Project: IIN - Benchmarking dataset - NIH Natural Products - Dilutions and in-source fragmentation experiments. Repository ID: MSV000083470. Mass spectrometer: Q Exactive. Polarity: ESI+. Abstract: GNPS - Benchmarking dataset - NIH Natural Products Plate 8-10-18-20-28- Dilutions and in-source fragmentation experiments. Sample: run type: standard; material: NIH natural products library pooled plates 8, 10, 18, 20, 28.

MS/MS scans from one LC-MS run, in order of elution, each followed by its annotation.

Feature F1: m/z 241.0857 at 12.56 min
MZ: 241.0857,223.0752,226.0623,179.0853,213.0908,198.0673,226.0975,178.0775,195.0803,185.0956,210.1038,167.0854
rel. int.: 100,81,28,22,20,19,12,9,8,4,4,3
Ion formula C15H13O3+; adduct and structure open.
Fragment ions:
  241.0857 = precursor
  226.0623 = C14H10O3+•
  223.0752 = C15H11O2+ (H2O lost)
  213.0908 = C14H13O2+ (CO lost)
  198.0673 = C13H10O2+•
  195.0803 = C14H11O+ (CH2O2 lost)
  185.0956 = C13H13O+ (C2O2 lost)
  179.0853 = C14H11+ (CH2O3 lost)
  178.0775 = C14H10+•

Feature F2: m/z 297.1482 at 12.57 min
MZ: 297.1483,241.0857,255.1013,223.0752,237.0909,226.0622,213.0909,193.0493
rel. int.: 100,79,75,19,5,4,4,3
Ion formula C19H21O3+; adduct and structure open. Class: Coumarins and derivatives.
Fragment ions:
  297.1483 = precursor
  255.1013 = C16H15O3+ (C3H6 lost)
  241.0857 = C15H13O3+ (C4H8 lost)
  237.0909 = C16H13O2+ (C3H8O lost)
  223.0752 = C15H11O2+ (C4H10O lost)
  213.0909 = C14H13O2+ (C5H8O lost)

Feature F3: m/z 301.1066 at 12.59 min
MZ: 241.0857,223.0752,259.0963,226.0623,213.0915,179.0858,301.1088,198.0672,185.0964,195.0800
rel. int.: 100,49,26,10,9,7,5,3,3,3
Ion formula C17H17O5+; adduct and structure open.
Fragment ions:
  301.1088 = precursor
  259.0963 = C15H15O4+ (C2H2O lost)
  241.0857 = C15H13O3+ (C2H4O2 lost)
  226.0623 = C14H10O3+•
  223.0752 = C15H11O2+ (C2H6O3 lost)
  213.0915 = C14H13O2+ (C3H4O3 lost)
  179.0858 = C14H11+

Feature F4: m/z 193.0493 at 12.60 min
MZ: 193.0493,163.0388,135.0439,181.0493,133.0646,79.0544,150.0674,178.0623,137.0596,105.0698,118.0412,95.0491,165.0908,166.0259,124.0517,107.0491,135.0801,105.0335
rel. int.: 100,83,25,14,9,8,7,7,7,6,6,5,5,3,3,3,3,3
Ion formula C10H9O4+; adduct and structure open.
Fragment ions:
  193.0493 = precursor
  163.0388 = C9H7O3+ (CH2O lost)
  137.0596 = C8H9O2+ (C2O2 lost)
  135.0439 = C8H7O2+ (C2H2O2 lost)
  105.0698 = C8H9+ (C2O4 lost)
  95.0491 = C6H7O+ (C4H2O3 lost)
  79.0544 = C6H7+

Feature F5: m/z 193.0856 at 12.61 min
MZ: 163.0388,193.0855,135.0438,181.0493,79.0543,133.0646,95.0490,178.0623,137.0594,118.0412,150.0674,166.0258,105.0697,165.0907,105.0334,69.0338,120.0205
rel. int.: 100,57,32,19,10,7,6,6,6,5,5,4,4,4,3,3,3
Ion formula C11H13O3+; adduct and structure open.
Fragment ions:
  193.0855 = precursor
  163.0388 = C9H7O3+ (C2H6 lost)
  137.0594 = C8H9O2+ (C3H4O lost)
  135.0438 = C8H7O2+ (C3H6O lost)
  133.0646 = C9H9O+ (C2H4O2 lost)
  105.0697 = C8H9+ (C3H4O3 lost)
  95.0490 = C6H7O+ (C5H6O2 lost)
  79.0543 = C6H7+

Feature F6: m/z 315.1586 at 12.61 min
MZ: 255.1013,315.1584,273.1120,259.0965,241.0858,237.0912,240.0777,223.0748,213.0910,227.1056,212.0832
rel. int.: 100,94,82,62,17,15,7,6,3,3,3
C19H23O4+; most likely C19H22O4 as [M+H]+. No structure assigned. Class: Coumarins and derivatives.
Fragment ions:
  315.1584 = precursor
  273.1120 = C16H17O4+ (C3H6 lost)
  259.0965 = C15H15O4+ (C4H8 lost)
  255.1013 = C16H15O3+ (C3H8O lost)
  241.0858 = C15H13O3+ (C4H10O lost)
  237.0912 = C16H13O2+ (C3H10O2 lost)
Candidates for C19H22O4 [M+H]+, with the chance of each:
  C=CC(C)(C)c1cc2cc3c(cc2oc1=O)OC(C(C)(C)O)C3 (38%)
  something else (62%)

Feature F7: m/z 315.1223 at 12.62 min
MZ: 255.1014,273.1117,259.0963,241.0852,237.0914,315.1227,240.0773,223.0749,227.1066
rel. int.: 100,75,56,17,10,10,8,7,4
Ion formula C18H19O5+; adduct and structure open.
Fragment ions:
  315.1227 = precursor
  273.1117 = C16H17O4+ (C2H2O lost)
  259.0963 = C15H15O4+ (C3H4O lost)
  255.1014 = C16H15O3+ (C2H4O2 lost)
  241.0852 = C15H13O3+ (C3H6O2 lost)
  237.0914 = C16H13O2+ (C2H6O3 lost)
  223.0749 = C15H11O2+ (C3H8O3 lost)

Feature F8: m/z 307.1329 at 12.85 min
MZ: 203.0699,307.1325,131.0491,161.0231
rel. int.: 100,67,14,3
Neutral formula C20H18O3 ([M+H]+); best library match lonchocarpin, SMILES CC1(C)C=Cc2c(ccc(C(=O)C=Cc3ccccc3)c2O)O1. Regioisomers cannot be ruled out by MS2. Belongs to Linear 1,3-diarylpropanoids.
Fragment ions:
  307.1325 = precursor
  203.0699 = C12H11O3+ (*C(=O)c1ccc2c(c1O)C=CC(C)(C)O2)
  161.0231 = C9H5O3+
  131.0491 = C9H7O+ (*C(=O)C=Cc1ccccc1)
